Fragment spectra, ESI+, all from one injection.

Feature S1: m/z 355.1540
137.0597[32] "C8H9O2+"
167.0698[26] "C9H11O3+"
270.0882[22] "C16H14O4+•"
294.1245[100] "C19H18O3+•"
300.0988[51] "C17H16O5+•"
310.1194[54] "C19H18O4+•"
313.1061[61] "C18H17O5+ loss of C3H6"
323.1263[19] "C20H19O4+ loss of CH4O"
325.1428[29] "C20H21O4+ loss of CH2O"
327.1217[84] "C19H19O5+ loss of C2H4"
Annotation: Ion formula probably C21H23O5+. Estimated probability 0.82. RT = 505 s

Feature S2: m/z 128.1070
55.0545[100] "C4H7+ loss of C3H7NO"
67.0541[14] "C5H7+ loss of C2H7NO"
69.0698[61] "C5H9+ loss of C2H5NO"
71.0490[41] "C4H7O+ loss of C3H7N"
81.0697[29] "C6H9+ loss of CH5NO"
83.0489[30] "C5H7O+ loss of C2H7N"
83.0854[96] "C6H11+ loss of CH3NO"
109.1010[15]
111.0802[33] "C7H11O+ loss of NH3"
128.1068[69] "precursor"
Annotation: Ion formula C7H14NO+; adduct and structure open. Estimated probability 0.99. RT = 506 s

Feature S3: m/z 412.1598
149.0596[27] "C9H9O2+"
153.0546[25] "C8H9O3+"
161.0594[42] "C10H9O2+"
167.0702[29] "C9H11O3+"
185.0805[100] "C9H13O4+"
191.0694[7] "C11H11O3+"
192.0782[23] "C11H12O3+•"
193.0490[28] "C10H9O4+"
193.0856[7] "C11H13O3+"
329.1008[16] "C18H17O6+ loss of CH9NO3"
Annotation: Likely formula C19H22O9 ([M+NH4]+, ion C19H26NO9+). Estimated probability 0.98. RT = 507 s

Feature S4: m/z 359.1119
131.0490[12] "C9H7O+"
137.0597[100] "C8H9O2+"
175.0748[26] "C11H11O2+"
187.0749[46] "C12H11O2+"
189.0911[19] "C12H13O2+"
192.0780[12] "C11H12O3+•"
217.0864[7] "C13H13O3+"
291.1013[20]
326.0775[13] "C18H14O6+•"
359.1114[28] "precursor"
Annotation: Ion formula probably C19H19O7+. This ion alone may not settle the call. Estimated probability 0.63. RT = 506 s

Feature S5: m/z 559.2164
137.0595[100] "C8H9O2+"
153.0175[39] "C7H5O4+"
163.0752[10] "C10H11O2+"
165.0547[57] "C9H9O3+"
167.0706[44] "C9H11O3+"
191.0696[12] "C11H11O3+"
197.0808[69] "C10H13O4+"
331.0815[14] "C17H15O7+"
331.1167[27] "C18H19O6+"
361.0926[10] "C18H17O8+"
Annotation: Ion formula C29H35O11+; adduct and structure open. Estimated probability 0.98. RT = 506 s

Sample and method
Listed for the study as a whole: Bacteria, Fungi
MS platform: Q Exactive Plus
Preparation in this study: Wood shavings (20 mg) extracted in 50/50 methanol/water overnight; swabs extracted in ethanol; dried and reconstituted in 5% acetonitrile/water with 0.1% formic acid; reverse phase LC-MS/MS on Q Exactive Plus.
Sample metadata: material: wood shavings extract; method: reverse phase LC-MS/MS, Q Exactive Plus
Dataset: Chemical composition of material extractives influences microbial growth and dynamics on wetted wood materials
